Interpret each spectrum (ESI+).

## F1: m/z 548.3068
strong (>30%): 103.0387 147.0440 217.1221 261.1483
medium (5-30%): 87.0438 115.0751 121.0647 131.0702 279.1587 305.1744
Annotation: Ion C26H46NO11+, likely [M+NH4]+ of C26H42O11; structure open. Confidence 0.99. It comes off at 748 s.
Peaks:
279.1587 = C16H23O4+
261.1483 = C16H21O3+
217.1221 = C14H17O2+
147.0440 = C9H7O2+
131.0702 = C6H11O3+
121.0647 = C8H9O+
115.0751 = C6H11O2+
103.0387 = C4H7O3+
87.0438 = C4H7O2+

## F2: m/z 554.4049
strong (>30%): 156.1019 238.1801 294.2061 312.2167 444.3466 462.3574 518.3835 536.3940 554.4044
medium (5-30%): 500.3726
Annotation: The ion is C31H56NO7+. Confidence 0.91. It comes off at 751 s.
Peaks:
554.4044 = C31H56NO7+ precursor
536.3940 = C31H54NO6+ (H2O lost)
518.3835 = C31H52NO5+ (2 H2O lost)
500.3726 = C31H50NO4+ (3 H2O lost)
462.3574 = C28H48NO4+ (C3H8O3 lost)
444.3466 = C28H46NO3+
312.2167 = C17H30NO4+
294.2061 = C17H28NO3+
238.1801 = C14H24NO2+
156.1019 = C8H14NO2+

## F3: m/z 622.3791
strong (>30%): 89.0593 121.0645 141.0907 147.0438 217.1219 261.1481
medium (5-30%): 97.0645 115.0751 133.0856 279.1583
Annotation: Ion C30H56NO12+, likely [M+NH4]+ of C30H52O12; structure open. Confidence 0.93. It comes off at 753 s.
Peaks:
279.1583 = C16H23O4+
261.1481 = C16H21O3+
217.1219 = C14H17O2+
147.0438 = C9H7O2+
141.0907 = C8H13O2+
133.0856 = C6H13O3+
121.0645 = C8H9O+
115.0751 = C6H11O2+
97.0645 = C6H9O+
89.0593 = C4H9O2+

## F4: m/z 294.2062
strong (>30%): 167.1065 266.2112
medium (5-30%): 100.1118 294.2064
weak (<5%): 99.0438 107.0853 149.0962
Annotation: The ion is C17H28NO3+. Confidence 0.99. It comes off at 753 s.
Peaks:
294.2064 = C17H28NO3+ precursor
266.2112 = C16H28NO2+ (CO lost)
167.1065 = C10H15O2+
100.1118 = C6H14N+

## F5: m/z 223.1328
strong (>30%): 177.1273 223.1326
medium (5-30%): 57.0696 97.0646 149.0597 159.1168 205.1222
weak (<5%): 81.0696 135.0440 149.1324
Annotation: Ion C13H19O3+, likely [M+H]+ of C13H18O3; structure open. Confidence 0.87. It comes off at 758 s.
Peaks:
223.1326 = C13H19O3+ precursor
205.1222 = C13H17O2+ (H2O lost)
177.1273 = C12H17O+ (CH2O2 lost)
159.1168 = C12H15+ (CH2O2 + H2O lost)
149.1324 = C11H17+ (C2H2O3 lost)
149.0597 = C9H9O2+ (C4H10O lost)
135.0440 = C8H7O2+ (C5H12O lost)
97.0646 = C6H9O+
81.0696 = C6H9+
57.0696 = C4H9+

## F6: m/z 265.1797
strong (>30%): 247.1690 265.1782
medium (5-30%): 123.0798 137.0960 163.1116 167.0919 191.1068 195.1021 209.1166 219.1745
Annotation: The ion is C16H25O3+. Confidence 0.98. It comes off at 760 s.
Peaks:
265.1782 = C16H25O3+ precursor
247.1690 = C16H23O2+ (H2O lost)
219.1745 = C15H23O+ (CH2O2 lost)
209.1166 = C12H17O3+ (C4H8 lost)
195.1021 = C11H15O3+ (C5H10 lost)
191.1068 = C12H15O2+ (C4H10O lost)
163.1116 = C11H15O+
137.0960 = C9H13O+
123.0798 = C8H11O+

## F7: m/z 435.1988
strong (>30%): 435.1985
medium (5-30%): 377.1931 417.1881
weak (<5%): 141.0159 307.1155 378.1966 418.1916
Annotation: Ion C21H32NaO8+, likely [M+Na]+ of C21H32O8; structure open. Confidence 0.97. It comes off at 761 s.
Peaks:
435.1985 = C21H32NaO8+ precursor
417.1881 = C21H30NaO7+ (H2O lost)
377.1931 = C19H30NaO6+ (C2H2O2 lost)
307.1155 = C14H20NaO6+
141.0159 = C4H6NaO4+

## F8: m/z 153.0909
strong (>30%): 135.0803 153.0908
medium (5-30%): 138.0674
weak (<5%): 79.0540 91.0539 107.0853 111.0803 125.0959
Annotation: The ion is C9H13O2+. Confidence 1.00. It comes off at 764 s.
Peaks:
153.0908 = C9H13O2+ precursor
138.0674 = C8H10O2+•
135.0803 = C9H11O+ (H2O lost)
125.0959 = C8H13O+ (CO lost)
111.0803 = C7H11O+ (C2H2O lost)
107.0853 = C8H11+ (CH2O2 lost)

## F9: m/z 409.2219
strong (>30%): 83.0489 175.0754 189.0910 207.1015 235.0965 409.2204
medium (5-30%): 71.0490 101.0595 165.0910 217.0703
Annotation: Level 4: C22H32O7 | [M+H]+. It comes off at 765 s.
Peaks:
409.2204 = C22H33O7+ precursor
235.0965 = C13H15O4+
217.0703 = C9H13O6+
207.1015 = C12H15O3+
189.0910 = C12H13O2+
175.0754 = C11H11O2+
165.0910 = C10H13O2+
101.0595 = C5H9O2+
83.0489 = C5H7O+
71.0490 = C4H7O+

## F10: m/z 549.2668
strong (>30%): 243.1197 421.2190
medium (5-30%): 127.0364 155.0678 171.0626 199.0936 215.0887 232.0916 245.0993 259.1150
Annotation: Ion C27H42NaO10+, likely [M+Na]+ of C27H42O10; structure open. Confidence 0.93. It comes off at 766 s.
Peaks:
421.2190 = C21H34NaO7+
259.1150 = C10H20NaO6+
245.0993 = C9H18NaO6+
243.1197 = C10H20NaO5+
215.0887 = C8H16NaO5+
199.0936 = C8H16NaO4+
171.0626 = C6H12NaO4+
155.0678 = C6H12NaO3+
127.0364 = C4H8NaO3+

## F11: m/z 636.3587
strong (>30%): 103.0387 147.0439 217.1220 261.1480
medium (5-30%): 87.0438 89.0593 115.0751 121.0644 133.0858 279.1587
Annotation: Ion C30H54NO13+, likely [M+NH4]+ of C30H50O13; structure open. Confidence 0.98. It comes off at 767 s.
Peaks:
279.1587 = C16H23O4+
261.1480 = C16H21O3+
217.1220 = C14H17O2+
147.0439 = C9H7O2+
133.0858 = C6H13O3+
121.0644 = C8H9O+
115.0751 = C6H11O2+
103.0387 = C4H7O3+
89.0593 = C4H9O2+
87.0438 = C4H7O2+

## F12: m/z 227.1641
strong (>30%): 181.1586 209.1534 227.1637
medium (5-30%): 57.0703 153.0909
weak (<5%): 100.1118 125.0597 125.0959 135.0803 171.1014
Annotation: The ion is C13H23O3+. Confidence 1.00. It comes off at 768 s.
Peaks:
227.1637 = C13H23O3+ precursor
209.1534 = C13H21O2+ (H2O lost)
181.1586 = C12H21O+ (CH2O2 lost)
171.1014 = C9H15O3+ (C4H8 lost)
153.0909 = C9H13O2+ (C4H10O lost)
125.0959 = C8H13O+
125.0597 = C7H9O2+
57.0703 = C4H9+

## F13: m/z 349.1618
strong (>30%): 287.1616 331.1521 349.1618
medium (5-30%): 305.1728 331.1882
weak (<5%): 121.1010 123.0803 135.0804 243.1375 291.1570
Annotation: Ion C17H26NaO6+, likely [M+Na]+ of C17H26O6; structure open. Confidence 0.94. It comes off at 774 s.
Peaks:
349.1618 = C17H26NaO6+ precursor
331.1521 = C17H24NaO5+ (H2O lost)
305.1728 = C16H26NaO4+ (CO2 lost)
291.1570 = C15H24NaO4+ (C2H2O2 lost)
287.1616 = C16H24NaO3+ (CH2O3 lost)

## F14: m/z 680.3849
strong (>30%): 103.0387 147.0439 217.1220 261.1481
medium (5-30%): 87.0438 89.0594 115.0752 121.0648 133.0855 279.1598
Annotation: Ion C32H58NO14+, likely [M+NH4]+ of C32H54O14; structure open. Confidence 0.98. It comes off at 776 s.
Peaks:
261.1481 = C16H21O3+
217.1220 = C14H17O2+
147.0439 = C9H7O2+
133.0855 = C6H13O3+
121.0648 = C8H9O+
115.0752 = C6H11O2+
103.0387 = C4H7O3+
89.0594 = C4H9O2+
87.0438 = C4H7O2+

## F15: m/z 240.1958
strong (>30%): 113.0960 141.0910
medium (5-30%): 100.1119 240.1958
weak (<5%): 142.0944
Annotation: Ion C14H26NO2+, likely [M+H]+ of C14H25NO2; structure open. Confidence 0.96. It comes off at 776 s.
Peaks:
240.1958 = C14H26NO2+ precursor
141.0910 = C8H13O2+ (C6H13N lost)
113.0960 = C7H13O+
100.1119 = C6H14N+

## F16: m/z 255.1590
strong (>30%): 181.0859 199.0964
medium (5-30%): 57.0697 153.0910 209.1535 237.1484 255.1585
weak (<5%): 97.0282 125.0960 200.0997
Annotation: The ion is C14H23O4+. Confidence 1.00. It comes off at 778 s.
Peaks:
255.1585 = C14H23O4+ precursor
237.1484 = C14H21O3+ (H2O lost)
209.1535 = C13H21O2+ (CH2O2 lost)
199.0964 = C10H15O4+ (C4H8 lost)
181.0859 = C10H13O3+ (C4H10O lost)
153.0910 = C9H13O2+
57.0697 = C4H9+

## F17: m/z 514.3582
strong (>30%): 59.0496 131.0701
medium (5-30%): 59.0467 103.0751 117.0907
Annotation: Ion C24H52NO10+, likely [M+NH4]+ of C24H48O10; structure open. Class: Organooxygen compounds. Confidence 0.95. It comes off at 783 s.
Peaks:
131.0701 = C6H11O3+
117.0907 = C6H13O2+
103.0751 = C5H11O2+
59.0496 = C3H7O+
Chance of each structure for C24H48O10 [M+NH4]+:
CC(O)COC(C)COC(C)COC(C)COC(C)COC(C)COC(C)COC(C)C(=O)O (in silico) 0.13
CC(O)COC(C)COC(C)COC(C)COC(C)COC(C)COC(C)COCCC(=O)O 0.10
CC(O)COC(C)COC(C)COC(C)C(=O)OC(C)COC(C)COC(C)COC(C)CO 0.04
other 0.73

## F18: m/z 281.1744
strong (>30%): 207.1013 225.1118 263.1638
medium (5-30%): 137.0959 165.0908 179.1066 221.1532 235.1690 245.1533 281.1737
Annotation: Ion C16H25O4+, likely [M+H]+ of C16H24O4; structure open. Confidence 0.87. It comes off at 788 s.
Peaks:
281.1737 = C16H25O4+ precursor
263.1638 = C16H23O3+ (H2O lost)
245.1533 = C16H21O2+ (2 H2O lost)
235.1690 = C15H23O2+ (CH2O2 lost)
225.1118 = C12H17O4+ (C4H8 lost)
221.1532 = C14H21O2+ (C2H4O2 lost)
207.1013 = C12H15O3+ (C4H10O lost)
179.1066 = C11H15O2+
165.0908 = C10H13O2+
137.0959 = C9H13O+

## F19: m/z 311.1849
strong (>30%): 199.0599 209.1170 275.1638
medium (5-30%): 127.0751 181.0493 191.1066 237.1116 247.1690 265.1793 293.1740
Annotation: The ion is C17H27O5+. Confidence 0.97. It comes off at 789 s.
Peaks:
293.1740 = C17H25O4+ (H2O lost)
275.1638 = C17H23O3+ (2 H2O lost)
265.1793 = C16H25O3+ (CH2O2 lost)
247.1690 = C16H23O2+ (CH2O2 + H2O lost)
237.1116 = C13H17O4+ (C4H10O lost)
209.1170 = C12H17O3+
199.0599 = C9H11O5+
191.1066 = C12H15O2+
181.0493 = C9H9O4+
127.0751 = C7H11O2+

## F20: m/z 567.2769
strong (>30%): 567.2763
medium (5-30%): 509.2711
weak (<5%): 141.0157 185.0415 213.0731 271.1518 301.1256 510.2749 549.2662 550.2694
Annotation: Ion C27H44NaO11+, likely [M+Na]+ of C27H44O11; structure open. Class: Steroids and steroid derivatives. Confidence 0.95. It comes off at 792 s.
Peaks:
567.2763 = C27H44NaO11+ precursor
549.2662 = C27H42NaO10+ (H2O lost)
509.2711 = C25H42NaO9+ (C2H2O2 lost)
301.1256 = C12H22NaO7+
271.1518 = C12H24NaO5+
213.0731 = C8H14NaO5+
185.0415 = C6H10NaO5+
141.0157 = C4H6NaO4+
Chance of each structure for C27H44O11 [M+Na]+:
CC12CCC(C3(O)OC(C(=O)O)C(O)C(O)C3O)CC1CCC1C2C(O)CC2(C)C1CCC2(O)C(O)CO 0.10
other 0.90

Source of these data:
Organism: Ostreopsis
Acquired on: LTQ Orbitrap Elite
Extract: PPL solid phase extraction at pH 8
Material: culture supernatant
Dataset: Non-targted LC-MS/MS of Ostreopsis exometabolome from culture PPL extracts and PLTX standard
